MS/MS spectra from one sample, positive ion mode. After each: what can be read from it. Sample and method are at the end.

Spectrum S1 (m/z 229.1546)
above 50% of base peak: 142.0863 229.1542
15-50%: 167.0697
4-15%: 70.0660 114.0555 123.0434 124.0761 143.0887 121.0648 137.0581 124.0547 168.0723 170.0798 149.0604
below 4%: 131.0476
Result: Ion formula C11H21N2O3+; adduct and structure open. Retention time: 24 s.
Assigned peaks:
  229.1542: C11H21N2O3+ (precursor)
  142.0863: C7H12NO2+ (C4H9NO lost)
  124.0761: C7H10NO+
  123.0434: C7H7O2+
  121.0648: C8H9O+
  114.0555: C5H8NO2+
  70.0660: C4H8N+
Candidates, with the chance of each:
  Tmap, CC(C(=O)N1CCCC1C(=O)[O-])[N+](C)(C)C as [M]+ (0.30)
  C[N+](C)(C)CCC(=O)N1CCCC1C(=O)O as [M]+ (in silico) (0.03)
  not listed (0.67)

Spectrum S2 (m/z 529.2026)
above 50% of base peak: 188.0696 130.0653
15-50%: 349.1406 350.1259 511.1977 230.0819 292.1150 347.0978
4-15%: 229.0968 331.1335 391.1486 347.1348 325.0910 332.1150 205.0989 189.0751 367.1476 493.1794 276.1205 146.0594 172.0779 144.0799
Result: Ion C23H33N2O12+, likely [M+H]+ of C23H32N2O12; structure open. Retention time: 32 s.
Assigned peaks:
  493.1794: C23H29N2O10+ (2 H2O lost)
  391.1486: C19H23N2O7+
  350.1259: C20H18N2O4+•
  349.1406: C17H21N2O6+
  347.1348: C15H23O9+
  347.0978: C14H19O10+
  332.1150: C20H16N2O3+•
  325.0910: C15H17O8+
  230.0819: C13H12NO3+
  229.0968: C13H13N2O2+
  188.0696: C11H10NO2+
  146.0594: C9H8NO+
  144.0799: C10H10N+
  130.0653: C9H8N+

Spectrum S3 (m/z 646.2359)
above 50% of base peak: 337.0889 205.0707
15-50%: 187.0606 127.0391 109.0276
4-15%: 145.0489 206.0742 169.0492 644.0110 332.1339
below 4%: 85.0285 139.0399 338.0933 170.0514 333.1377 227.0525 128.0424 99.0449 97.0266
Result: No annotation. Retention time: 96 s.

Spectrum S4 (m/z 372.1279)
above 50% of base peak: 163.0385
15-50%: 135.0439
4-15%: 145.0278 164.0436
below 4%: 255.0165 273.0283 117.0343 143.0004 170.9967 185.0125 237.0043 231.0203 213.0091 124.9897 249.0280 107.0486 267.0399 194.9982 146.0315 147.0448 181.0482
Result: Ion C16H22NO9+, likely [M+NH4]+ of C16H18O9; structure open. Likely class: Cinnamic acids and derivatives. Retention time: 132 s.
Assigned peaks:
  163.0385: C9H7O3+
  145.0278: C9H5O2+
  135.0439: C8H7O2+

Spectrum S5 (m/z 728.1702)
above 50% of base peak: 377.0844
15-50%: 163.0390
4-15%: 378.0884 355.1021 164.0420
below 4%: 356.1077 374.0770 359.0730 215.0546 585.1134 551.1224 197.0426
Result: No annotation. Retention time: 133 s.

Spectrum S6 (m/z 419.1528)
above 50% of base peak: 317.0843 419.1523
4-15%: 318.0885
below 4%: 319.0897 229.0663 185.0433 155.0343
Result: Ion C16H28NaO11+, likely [M+Na]+ of C16H28O11; structure open. Likely class: Fatty Acyls. Retention time: 154 s.
Assigned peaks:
  419.1523: C16H28NaO11+ (precursor)
  317.0843: C11H18NaO9+
Candidates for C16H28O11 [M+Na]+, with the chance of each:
  CCC(C)C(=O)OC1OC(COC2OCC(O)C(O)C2O)C(O)C(O)C1O (0.14)
  1-(3-Methylbutanoyl)-6-apiosylglucose, CC(C)CC(=O)OC1OC(COC2OCC(O)(CO)C2O)C(O)C(O)C1O (0.06)
  not listed (0.80)

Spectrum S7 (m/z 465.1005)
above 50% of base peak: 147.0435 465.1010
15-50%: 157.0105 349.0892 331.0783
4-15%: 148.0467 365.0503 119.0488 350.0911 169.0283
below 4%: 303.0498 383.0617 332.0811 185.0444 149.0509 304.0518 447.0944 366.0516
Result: Ion C19H22NaO12+, likely [M+Na]+ of C19H22O12; structure open. Retention time: 174 s.
Assigned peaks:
  465.1010: C19H22NaO12+ (precursor)
  365.0503: C16H13O10+
  349.0892: C15H18NaO8+
  331.0783: C15H16NaO7+
  157.0105: C4H6NaO5+
  147.0435: C9H7O2+
  119.0488: C8H7O+
Candidates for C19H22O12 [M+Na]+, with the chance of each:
  O=C(O)CC(OC1OC(COC(=O)C=Cc2ccc(O)cc2)C(O)C(O)C1O)C(=O)O (in silico) (0.18)
  O=C(O)CC(OC(=O)C=Cc1ccc(OC2OC(CO)C(O)C(O)C2O)cc1)C(=O)O (in silico) (0.04)
  not listed (0.78)

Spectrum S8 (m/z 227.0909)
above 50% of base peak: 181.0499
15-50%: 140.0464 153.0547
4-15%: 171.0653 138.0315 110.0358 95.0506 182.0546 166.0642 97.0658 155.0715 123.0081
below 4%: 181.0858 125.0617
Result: Ion formula C11H15O5+; adduct and structure open. Likely class: Organooxygen compounds. Retention time: 179 s.
Assigned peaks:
  181.0499: C9H9O4+ (C2H6O lost)
  171.0653: C8H11O4+ (C3H4O lost)
  153.0547: C8H9O3+ (C3H6O2 lost)
  140.0464: C7H8O3+•

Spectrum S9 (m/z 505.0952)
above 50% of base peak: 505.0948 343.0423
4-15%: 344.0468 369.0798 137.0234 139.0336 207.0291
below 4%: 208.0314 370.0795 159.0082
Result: Ion C21H22NaO13+, likely [M+Na]+ of C21H22O13; structure open. Retention time: 186 s.
Assigned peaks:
  505.0948: C21H22NaO13+ (precursor)
  343.0423: C15H12NaO8+
  207.0291: C10H7O5+
  137.0234: C7H5O3+
Candidates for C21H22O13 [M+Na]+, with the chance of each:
  O=C(Cc1c(O)cc(O)cc1OC(=O)c1ccc(O)c(O)c1)OC1OC(CO)C(O)C(O)C1O (0.11)
  not listed (0.89)

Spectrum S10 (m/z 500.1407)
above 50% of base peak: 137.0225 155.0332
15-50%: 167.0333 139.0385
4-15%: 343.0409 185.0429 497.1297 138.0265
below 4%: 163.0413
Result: Ion C21H26NO13+, likely [M+NH4]+ of C21H22O13; structure open. Retention time: 186 s.
Assigned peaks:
  167.0333: C8H7O4+
  155.0332: C7H7O4+
  139.0385: C7H7O3+
  137.0225: C7H5O3+
Candidates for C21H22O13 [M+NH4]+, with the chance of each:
  O=C(O)Cc1c(O)cc(OC2OC(CO)C(O)C(O)C2O)cc1OC(=O)c1ccc(O)c(O)c1 (0.15)
  O=C(O)Cc1c(O)cc(O)cc1OC1OC(COC(=O)c2ccc(O)c(O)c2)C(O)C(O)C1O (in silico) (0.04)
  not listed (0.81)

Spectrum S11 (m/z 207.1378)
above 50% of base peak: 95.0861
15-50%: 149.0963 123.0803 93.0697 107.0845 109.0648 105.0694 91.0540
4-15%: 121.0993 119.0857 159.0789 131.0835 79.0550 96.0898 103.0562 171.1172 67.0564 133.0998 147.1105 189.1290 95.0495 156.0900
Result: Ion formula C13H19O2+; adduct and structure open. Retention time: 190 s.
Assigned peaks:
  171.1172: C13H15+ (2 H2O lost)
  149.0963: C10H13O+ (C3H6O lost)
  123.0803: C8H11O+ (C5H8O lost)
  119.0857: C9H11+ (C4H8O2 lost)
  109.0648: C7H9O+ (C6H10O lost)
  107.0845: C8H11+
  105.0694: C8H9+
  95.0861: C7H11+
  95.0495: C6H7O+
  93.0697: C7H9+
  91.0540: C7H7+
  79.0550: C6H7+

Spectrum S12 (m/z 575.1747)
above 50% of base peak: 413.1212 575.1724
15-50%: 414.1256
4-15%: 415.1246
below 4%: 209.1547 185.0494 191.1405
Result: Ion C26H32NaO13+, likely [M+Na]+ of C26H32O13; structure open. Retention time: 202 s.
Assigned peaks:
  575.1724: C26H32NaO13+ (precursor)
  413.1212: C20H22NaO8+

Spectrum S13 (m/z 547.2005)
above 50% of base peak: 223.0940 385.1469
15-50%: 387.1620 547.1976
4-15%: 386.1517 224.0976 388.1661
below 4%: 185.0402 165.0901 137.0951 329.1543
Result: Ion C22H36NaO14+, likely [M+Na]+ of C22H36O14; structure open. Retention time: 203 s.
Assigned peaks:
  547.1976: C22H36NaO14+ (precursor)
  387.1620: C16H28NaO9+
  385.1469: C16H26NaO9+
  223.0940: C10H16NaO4+

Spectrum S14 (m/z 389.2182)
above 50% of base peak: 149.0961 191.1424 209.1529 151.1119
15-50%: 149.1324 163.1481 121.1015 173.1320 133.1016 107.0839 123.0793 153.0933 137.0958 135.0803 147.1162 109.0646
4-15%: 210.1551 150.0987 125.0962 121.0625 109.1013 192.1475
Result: Ion C19H33O8+, likely [M+H]+ of C19H32O8; structure open. Likely class: Fatty Acyls. Retention time: 210 s.
Assigned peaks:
  209.1529: C13H21O2+
  191.1424: C13H19O+
  173.1320: C13H17+
  163.1481: C12H19+
  151.1119: C10H15O+
  149.1324: C11H17+
  149.0961: C10H13O+
  147.1162: C11H15+
  137.0958: C9H13O+
  135.0803: C9H11O+
  133.1016: C10H13+
  125.0962: C8H13O+
  121.1015: C9H13+
  109.1013: C8H13+
  109.0646: C7H9O+

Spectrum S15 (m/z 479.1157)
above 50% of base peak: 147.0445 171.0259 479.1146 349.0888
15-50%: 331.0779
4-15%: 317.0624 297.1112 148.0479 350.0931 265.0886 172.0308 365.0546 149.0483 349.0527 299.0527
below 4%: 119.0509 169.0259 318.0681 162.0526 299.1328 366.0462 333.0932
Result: Ion C20H24NaO12+, likely [M+Na]+ of C20H24O12; structure open. Retention time: 218 s.
Assigned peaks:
  479.1146: C20H24NaO12+ (precursor)
  349.0888: C15H18NaO8+
  349.0527: C14H14NaO9+
  331.0779: C15H16NaO7+
  317.0624: C14H14NaO7+
  299.0527: C14H12NaO6+
  265.0886: C8H18NaO8+
  171.0259: C5H8NaO5+
  147.0445: C9H7O2+

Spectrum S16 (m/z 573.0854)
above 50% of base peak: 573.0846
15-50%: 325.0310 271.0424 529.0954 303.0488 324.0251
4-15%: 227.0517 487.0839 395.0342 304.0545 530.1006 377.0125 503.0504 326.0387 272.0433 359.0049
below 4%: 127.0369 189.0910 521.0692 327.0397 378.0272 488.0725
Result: C24H22O15, [M+Na]+: Quercetin 3-O-malonylglucoside or an isomer (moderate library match). O=C(O)CC(=O)OCC1OC(Oc2c(-c3ccc(O)c(O)c3)oc3cc(O)cc(O)c3c2=O)C(O)C(O)C1O. Belongs to Phenylpropanoids and polyketides / Flavonoids. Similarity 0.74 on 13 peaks. Retention time: 235 s.
Assigned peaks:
  573.0846: C24H22NaO15+ (precursor)
  529.0954: C23H22NaO13+ (CO2 lost)
  487.0839: C21H20NaO12+ (C3H2O3 lost)
  326.0387: C15H11NaO7+•
  325.0310: C15H10NaO7+
  271.0424: C9H12NaO8+
  227.0517: C8H12NaO6+

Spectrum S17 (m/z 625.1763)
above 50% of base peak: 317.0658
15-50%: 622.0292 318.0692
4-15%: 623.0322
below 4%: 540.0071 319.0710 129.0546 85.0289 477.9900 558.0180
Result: Ion formula C28H33O16+; adduct and structure open. Likely class: Flavonoids. Retention time: 236 s.
Assigned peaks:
  317.0658: C16H13O7+

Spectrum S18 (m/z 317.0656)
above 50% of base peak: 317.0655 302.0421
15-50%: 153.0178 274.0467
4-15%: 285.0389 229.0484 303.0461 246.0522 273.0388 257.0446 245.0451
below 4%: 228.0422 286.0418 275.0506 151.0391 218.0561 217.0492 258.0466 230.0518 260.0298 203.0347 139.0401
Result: Ion formula C16H13O7+; adduct and structure open. Likely class: Flavonoids. Retention time: 243 s.
Assigned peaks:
  317.0655: C16H13O7+ (precursor)
  302.0421: C15H10O7+•
  285.0389: C15H9O6+ (CH4O lost)
  274.0467: C14H10O6+•
  273.0388: C14H9O6+ (C2H4O lost)
  257.0446: C14H9O5+ (C2H4O2 lost)
  246.0522: C13H10O5+•
  245.0451: C13H9O5+ (C3H4O2 lost)
  229.0484: C13H9O4+ (C3H4O3 lost)
  153.0178: C7H5O4+
  151.0391: C8H7O3+

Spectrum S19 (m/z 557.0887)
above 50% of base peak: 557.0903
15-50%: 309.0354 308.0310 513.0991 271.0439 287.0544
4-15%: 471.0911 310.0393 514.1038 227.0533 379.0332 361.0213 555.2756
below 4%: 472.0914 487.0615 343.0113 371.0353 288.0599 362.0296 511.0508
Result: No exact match. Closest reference: Quercetin 3-O-malonylglucoside, O=C(O)CC(=O)OCC1OC(Oc2c(-c3ccc(O)c(O)c3)oc3cc(O)cc(O)c3c2=O)C(O)C(O)C1O ([M+Na]+ 573.0851), shifted by -15.9949 (-O). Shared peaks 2, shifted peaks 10. That gives C24H22O14 ([M+Na]+). The link is tentative. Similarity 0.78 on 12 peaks. Retention time: 248 s.
Assigned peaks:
  557.0903: C24H22NaO14+ (precursor)
  513.0991: C23H22NaO12+ (CO2 lost)
  309.0354: C15H10NaO6+
  287.0544: C15H11O6+
  271.0439: C11H11O8+
  227.0533: C8H12NaO6+

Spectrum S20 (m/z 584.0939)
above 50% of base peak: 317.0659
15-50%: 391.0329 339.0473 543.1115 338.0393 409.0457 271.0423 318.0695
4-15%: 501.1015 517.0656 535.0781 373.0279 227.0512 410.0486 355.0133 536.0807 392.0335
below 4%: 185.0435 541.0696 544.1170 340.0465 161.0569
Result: No annotation. Retention time: 250 s.

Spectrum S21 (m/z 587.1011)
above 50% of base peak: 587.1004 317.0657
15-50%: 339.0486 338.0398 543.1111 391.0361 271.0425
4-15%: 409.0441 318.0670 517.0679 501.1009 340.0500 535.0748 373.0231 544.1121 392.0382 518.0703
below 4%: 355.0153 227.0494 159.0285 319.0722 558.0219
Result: Ion C25H24NaO15+, likely [M+Na]+ of C25H24O15; structure open. Likely class: Flavonoids. Retention time: 251 s.
Assigned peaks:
  587.1004: C25H24NaO15+ (precursor)
  543.1111: C24H24NaO13+ (CO2 lost)
  501.1009: C22H22NaO12+ (C3H2O3 lost)
  355.0153: C10H11O14+
  338.0398: C16H11NaO7+•
  317.0657: C16H13O7+
  271.0425: C9H12NaO8+
  159.0285: C6H7O5+
Candidates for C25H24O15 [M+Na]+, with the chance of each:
  Isorhamnetin 3-(6''-malonylglucoside), COc1cc(-c2oc3cc(O)cc(O)c3c(=O)c2OC2OC(COC(=O)CC(=O)O)C(O)C(O)C2O)ccc1O (0.24)
  COc1cc(O)c2c(=O)c(OC3OC(COC(=O)CC(=O)O)C(O)C(O)C3O)c(-c3ccc(O)c(O)c3)oc2c1 (in silico) (0.12)
  not listed (0.64)

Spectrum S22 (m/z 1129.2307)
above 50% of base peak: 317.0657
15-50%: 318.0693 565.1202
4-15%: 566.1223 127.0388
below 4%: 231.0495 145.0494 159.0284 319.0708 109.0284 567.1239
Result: Ion formula C50H49O30+; adduct and structure open. Likely class: Flavonoids. Retention time: 252 s.
Assigned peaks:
  317.0657: C16H13O7+
  127.0388: C6H7O3+
Candidates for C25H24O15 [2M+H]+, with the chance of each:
  Isorhamnetin 3-(6''-malonylglucoside), COc1cc(-c2oc3cc(O)cc(O)c3c(=O)c2OC2OC(COC(=O)CC(=O)O)C(O)C(O)C2O)ccc1O (0.30)
  COc1cc(O)c2c(=O)c(OC3OC(COC(=O)CC(=O)O)C(O)C(O)C3O)c(-c3ccc(O)c(O)c3)oc2c1 (in silico) (0.07)
  not listed (0.63)

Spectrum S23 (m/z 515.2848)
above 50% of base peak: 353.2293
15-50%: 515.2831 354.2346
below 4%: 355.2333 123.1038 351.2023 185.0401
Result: Ion C24H44NaO10+, likely [M+Na]+ of C24H44O10; structure open. Retention time: 269 s.
Assigned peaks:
  515.2831: C24H44NaO10+ (precursor)
  353.2293: C18H34NaO5+

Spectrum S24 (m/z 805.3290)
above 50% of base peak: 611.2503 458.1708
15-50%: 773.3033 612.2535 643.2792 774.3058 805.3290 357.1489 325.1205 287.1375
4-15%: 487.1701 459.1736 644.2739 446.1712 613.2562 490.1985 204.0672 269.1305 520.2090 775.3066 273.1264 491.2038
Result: Tentative: Ep-PxB-5 (C41H48N4O13, [M+H]+), OC1C(OCCc2c(Cc3[nH]c4c(c3C)C(=O)C(C(=O)OC)C4c3[nH]c(C=C4NC(=O)C(C=C)=C4C)c(C)c3CCC(=O)O)[nH]c(C=O)c2C)OC(CO)C(O)C1O, or a close isomer. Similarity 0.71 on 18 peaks. Retention time: 272 s.
Assigned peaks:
  805.3290: C41H49N4O13+ (precursor)
  773.3033: C40H45N4O12+ (CH4O lost)
  487.1701: C24H27N2O9+
  458.1708: C26H24N3O5+
  446.1712: C25H24N3O5+
  287.1375: C16H19N2O3+
  273.1264: C20H17O+

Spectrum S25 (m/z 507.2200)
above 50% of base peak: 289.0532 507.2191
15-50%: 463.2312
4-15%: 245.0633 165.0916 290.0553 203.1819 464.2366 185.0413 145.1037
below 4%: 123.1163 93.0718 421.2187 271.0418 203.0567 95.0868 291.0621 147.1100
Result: Ion C24H36NaO10+, likely [M+Na]+ of C24H36O10; structure open. Likely class: Prenol lipids. Retention time: 287 s.
Assigned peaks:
  507.2191: C24H36NaO10+ (precursor)
  463.2312: C23H36NaO8+ (CO2 lost)
  289.0532: C9H14NaO9+
  245.0633: C8H14NaO7+
  185.0413: C6H10NaO5+
  165.0916: C10H13O2+

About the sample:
Source given for the study: food metagenome
MS platform: maXis
Method: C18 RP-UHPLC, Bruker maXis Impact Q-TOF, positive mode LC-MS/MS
Material: food and beverage
Extract: ethanol
Data set: Global Foodomics dataset 3500
